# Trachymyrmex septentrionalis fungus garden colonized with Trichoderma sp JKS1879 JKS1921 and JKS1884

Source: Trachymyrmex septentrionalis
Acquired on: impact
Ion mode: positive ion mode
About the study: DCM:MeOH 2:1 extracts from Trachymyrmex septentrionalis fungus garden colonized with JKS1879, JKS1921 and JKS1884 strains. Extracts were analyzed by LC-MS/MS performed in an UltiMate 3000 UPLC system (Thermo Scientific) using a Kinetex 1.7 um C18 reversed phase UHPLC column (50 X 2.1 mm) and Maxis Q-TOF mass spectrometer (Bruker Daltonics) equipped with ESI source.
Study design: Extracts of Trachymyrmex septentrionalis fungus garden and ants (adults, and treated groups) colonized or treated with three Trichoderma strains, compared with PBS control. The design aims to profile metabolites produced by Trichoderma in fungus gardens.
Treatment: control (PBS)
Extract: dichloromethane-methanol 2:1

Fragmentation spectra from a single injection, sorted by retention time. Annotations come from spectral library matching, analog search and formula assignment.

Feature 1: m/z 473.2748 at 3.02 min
213.124(999) [C10H17N2O3+]; 214.126(195); 120.086(147); 116.077(100); 260.112(71); 233.168(64) [C14H21N2O+]; 215.138(56); 121.091(54); 361.193(47) [C23H25N2O2+]; 148.085(46); 344.114(44); 187.060(41); 193.953(41); 250.939(40); 161.022(39); 277.117(39); 179.069(39); 117.076(38); 322.236(37); 467.026(35); 296.041(34); 457.087(34); 261.154(32); 435.256(32); 189.076(31); 228.176(31); 213.073(31); 243.138(31)
Which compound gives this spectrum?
C25H37N4O5+; most likely C25H36N4O5 as [M+H]+. No structure assigned. Estimated probability 0.92.
Structure candidates for C25H36N4O5 [M+H]+, most likely first: Ile-Phe-Pro-Pro, CCC(C)C(N)C(=O)NC(Cc1ccccc1)C(=O)N1CCCC1C(=O)N1CCCC1C(=O)O: 11%; CCC(C)C(NC(=O)C(N)Cc1ccccc1)C(=O)N1CCCC1C(=O)N1CCCC1C(=O)O (in silico): 11%; CC(C)CC(NC(=O)C(N)Cc1ccccc1)C(=O)N1CCCC1C(=O)N1CCCC1C(=O)O (in silico): 9%; other: 69%

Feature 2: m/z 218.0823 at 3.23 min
172.078(999) [C11H10NO+ (loss of CH2O2)]; 144.084(216); 200.072(144) [C12H10NO2+ (loss of H2O)]; 173.081(138); 154.067(62) [C11H8N+ (loss of CH2O2 + H2O)]; 218.083(52) [C12H12NO3+ precursor]; 155.065(42); 170.062(40); 182.064(35); 117.076(34); 157.057(32); 145.070(25); 132.048(23); 145.085(22); 201.075(20)
Identity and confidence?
C12H12NO3+; most likely C12H11NO3 as [M+H]+. No structure assigned. Estimated probability 0.94.

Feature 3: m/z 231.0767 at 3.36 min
186.056(999) [C11H8NO2+ (loss of CH3NO)]; 214.074(900); 214.054(722); 213.066(307) [C12H9N2O2+ (loss of H2O)]; 120.047(257); 162.057(220) [C9H8NO2+ (loss of C3H3NO)]; 185.074(202); 215.058(199); 158.062(137) [C10H8NO+ (loss of C2H3NO2)]; 203.081(134) [C11H11N2O2+ (loss of CO)]; 201.067(122) [C11H9N2O2+ (loss of CH2O)]; 112.044(121); 231.079(116) [C12H11N2O3+ precursor]; 196.045(108); 187.060(105); 130.067(81) [C9H8N+]; 160.038(79); 175.088(76) [C10H11N2O+ (loss of C2O2)]; 168.046(69) [C11H6NO+ (loss of CH5NO2)]; 140.049(67) [C10H6N+ (loss of C2H5NO3)]; 204.087(62); 197.041(61); 202.070(59); 144.045(58) [C9H6NO+ (loss of C3H5NO2)]; 121.054(50); 149.086(50); 134.061(47) [C8H8NO+ (loss of C4H3NO2)]; 229.069(46)
Identity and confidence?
C12H11N2O3+; most likely C12H10N2O3 as [M+H]+. No structure assigned. Estimated probability 0.93.
Structure candidates for C12H10N2O3 [M+H]+, most likely first: 2-amino-5-(2-hydroxyanilino)cyclohexa-2,5-diene-1,4-dione, NC1=CC(=O)C(Nc2ccccc2O)=CC1=O: 18%; 4,6-diaminodibenzofuran-2,8-diol, Nc1cc(O)cc2c1oc1c(N)cc(O)cc12: 7%; 2-amino-5-(3-hydroxyanilino)cyclohexa-2,5-diene-1,4-dione, NC1=CC(=O)C(Nc2cccc(O)c2)=CC1=O: 6%; 2,8-diaminodibenzofuran-4,6-diol, Nc1cc(O)c2oc3c(O)cc(N)cc3c2c1: 4%; other: 65%

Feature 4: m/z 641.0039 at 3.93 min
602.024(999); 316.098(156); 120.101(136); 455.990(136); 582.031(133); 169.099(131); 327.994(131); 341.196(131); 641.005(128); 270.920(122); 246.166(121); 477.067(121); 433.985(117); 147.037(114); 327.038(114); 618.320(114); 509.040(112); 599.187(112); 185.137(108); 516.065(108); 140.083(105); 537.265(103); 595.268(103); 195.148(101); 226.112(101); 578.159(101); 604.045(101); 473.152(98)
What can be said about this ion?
No confident match or formula.

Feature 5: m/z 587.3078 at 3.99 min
213.124(999) [C10H17N2O3+]; 234.113(826) [C13H16NO3+]; 262.108(264) [C14H16NO4+]; 235.115(129); 116.076(119); 214.127(95); 263.112(65); 178.052(56) [C9H8NO3+]; 263.136(43) [C9H19N4O5+]; 232.094(42) [C8H14N3O5+]; 233.101(25)
Annotation?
Ion formula C30H43N4O8+; adduct and structure open. Another ion of the same compound would help confirm this. Estimated probability 0.93.

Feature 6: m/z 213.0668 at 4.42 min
185.073(999) [C11H14K+ (loss of CO)]; 213.067(530) [C12H14KO+ precursor]; 186.077(269); 186.055(113); 158.066(87); 206.977(87); 107.088(67); 211.235(62); 143.067(60); 152.027(58); 117.057(57); 157.081(57); 130.066(54)
Best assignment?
Ion formula C12H14KO+; adduct and structure open. Another ion of the same compound would help confirm this. Estimated probability 0.90.

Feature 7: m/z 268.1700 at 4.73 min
159.070(999); 268.170(676) [C18H22NO+ precursor]; 198.093(275) [C13H12NO+ (loss of C5H10)]; 199.100(251); 184.078(188) [C12H10NO+ (loss of C6H12)]; 172.079(163); 160.075(138); 186.091(61) [C12H12NO+ (loss of C6H10)]; 173.083(57); 200.107(53) [C13H14NO+ (loss of C5H8)]; 212.106(43) [C14H14NO+ (loss of C4H8)]; 182.098(35); 183.068(31); 130.069(30); 158.064(30); 196.074(30); 210.094(27); 211.102(23); 161.080(23)
Annotation?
C18H22NO+; most likely C18H21NO as [M+H]+. No structure assigned. Class: Quinolines and derivatives. Estimated probability 0.94.
Structure candidates for C18H21NO [M+H]+, most likely first: 2-nona-3,6-dienyl-1H-quinolin-4-one, CCC=CCC=CCCc1cc(=O)c2ccccc2[nH]1: 30%; other: 70%

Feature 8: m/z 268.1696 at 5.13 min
268.170(999) [C18H22NO+ precursor]; 210.093(843) [C14H12NO+ (loss of C4H10)]; 183.069(577); 211.099(495); 184.077(346) [C12H10NO+ (loss of C6H12)]; 196.077(269) [C13H10NO+ (loss of C5H12)]; 159.072(232); 197.084(182); 198.092(138) [C13H12NO+ (loss of C5H10)]; 212.105(130); 172.077(99) [C11H10NO+ (loss of C7H12)]; 185.083(81); 224.109(67) [C15H14NO+ (loss of C3H8)]; 160.074(63); 177.044(52); 156.084(41); 145.055(33); 199.101(25); 158.061(25); 173.082(23); 225.112(21)
Annotation?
Formula only (level 4): C18H21NO, [M+H]+.

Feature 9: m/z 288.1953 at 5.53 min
288.195(999) [C18H26NO2+ precursor]; 159.069(620); 162.061(223); 186.090(171); 172.082(108); 270.189(75) [C18H24NO+ (loss of H2O)]; 215.099(62); 173.090(53); 130.064(49); 281.099(48); 145.056(45); 202.108(44); 244.118(42); 175.097(41); 286.272(35); 109.099(34); 160.068(34); 175.054(34); 258.076(34); 123.128(34); 198.073(34); 123.110(33); 230.130(33); 159.984(32); 190.088(32) [C11H12NO2+ (loss of C7H14)]; 249.064(32)
What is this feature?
Ion formula C18H26NO2+; adduct and structure open. Class: Quinolines and derivatives. Estimated probability 0.94.

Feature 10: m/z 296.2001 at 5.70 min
185.085(999); 184.077(855) [C12H10NO+]; 159.071(220); 296.200(217) [C20H26NO+ precursor]; 186.089(165); 172.077(121) [C11H10NO+]; 168.082(65) [C12H10N+]; 160.075(32); 198.093(26); 173.085(21)
Annotation?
Level 4: C20H26NO+.

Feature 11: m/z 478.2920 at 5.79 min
337.273(999); 338.275(170); 306.288(101); 155.010(97) [C3H8O5P+]; 109.107(92); 270.112(84) [C9H21NO6P+]; 263.231(79); 306.253(70); 122.109(66); 358.208(64); 137.131(63); 307.286(62); 279.228(57); 281.149(56); 149.125(54); 155.093(52); 339.275(52); 266.046(52); 95.090(51); 149.102(50); 443.209(49); 339.358(48); 414.316(48); 205.190(47); 202.091(46); 207.069(46); 211.905(46); 254.075(46)
Annotation?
Lipid: LPE 18:2 (C23H44NO7P, [M+H]+).

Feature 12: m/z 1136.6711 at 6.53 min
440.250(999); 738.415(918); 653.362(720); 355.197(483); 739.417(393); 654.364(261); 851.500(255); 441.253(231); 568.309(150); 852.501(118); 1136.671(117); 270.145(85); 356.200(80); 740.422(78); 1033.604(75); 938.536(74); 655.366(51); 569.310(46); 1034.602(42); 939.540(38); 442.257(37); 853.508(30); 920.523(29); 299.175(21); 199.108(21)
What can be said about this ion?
Unknown.

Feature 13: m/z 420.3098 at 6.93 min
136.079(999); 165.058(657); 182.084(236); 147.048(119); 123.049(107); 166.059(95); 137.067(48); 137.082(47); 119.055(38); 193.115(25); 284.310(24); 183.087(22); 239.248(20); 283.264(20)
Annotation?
Level 2: Tyr-C16:0 | C25H41NO4 | [M+H]+ | CCCCCCCCCCCCCCCC(=O)NC(Cc1ccc(O)cc1)C(=O)O Chain, branch and double-bond positions are not determined. Belongs to Organic acids and derivatives / Carboxylic acids and derivatives.

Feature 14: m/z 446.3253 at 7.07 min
136.079(999); 165.057(802); 182.083(487) [C9H12NO3+]; 147.048(135); 119.053(133); 123.048(109); 166.060(81); 183.086(54); 137.082(47); 95.092(27); 443.334(26)
Which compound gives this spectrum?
[M+H]+ of FA 18:1 amide of tyrosine, C27H43NO4; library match, given at the level the spectrum supports. Double-bond position and branching are not determined. (N-acyl amide)

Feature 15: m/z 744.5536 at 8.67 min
184.075(999) [C5H15NO4P+]; 601.518(182); 603.533(179); 602.518(78) [C38H68NO4+]; 604.536(69); 185.079(54); 306.277(26); 265.256(26); 125.004(23)
Annotation?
Ion formula C41H79NO8P+; adduct and structure open. Class: Glycerophospholipids. Estimated probability 0.99.

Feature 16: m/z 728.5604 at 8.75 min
184.075(999); 337.272(364); 276.269(346) [C19H34N+]; 339.288(201); 277.270(95); 338.277(80); 340.295(56); 530.487(48); 294.278(48); 392.289(45); 272.259(45) [C16H34NO2+]; 259.243(43) [C19H31+]; 368.312(42); 589.514(41); 307.298(37); 390.273(37); 548.501(31); 247.242(31); 109.105(30); 587.541(28); 125.004(27); 185.079(26); 265.255(24); 135.122(23); 147.121(22); 95.090(21); 133.104(21); 263.235(21)
What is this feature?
Ion formula C41H79NO7P+; adduct and structure open. Class: Glycerophospholipids. Estimated probability 1.00.

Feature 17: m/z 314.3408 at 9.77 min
282.315(999) [C19H40N+ (loss of CH4O)]; 283.319(197); 314.342(102) [C20H44NO+ precursor]; 226.253(95) [C15H32N+ (loss of C5H12O)]; 268.303(81) [C18H38N+ (loss of C2H6O)]; 184.208(71) [C12H26N+]; 244.262(56); 212.235(49); 254.284(43) [C17H36N+ (loss of C3H8O)]; 128.149(42); 142.162(39); 156.174(38); 240.267(32); 198.223(32); 114.131(29); 312.327(25); 284.333(24); 227.253(24)
Which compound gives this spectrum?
C20H44NO+; most likely C20H43NO as [M+H]+. No structure assigned. Estimated probability 0.92.

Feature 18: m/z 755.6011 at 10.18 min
755.600(999); 184.075(163) [C5H15NO4P+]; 283.262(25) [C18H35O2+]; 284.266(18); 164.008(8); 185.080(7); 120.971(7); 753.564(6); 285.272(5)
Best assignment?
Lipid: SM 38:3;O2 (C43H83N2O6P, [M+H]+).
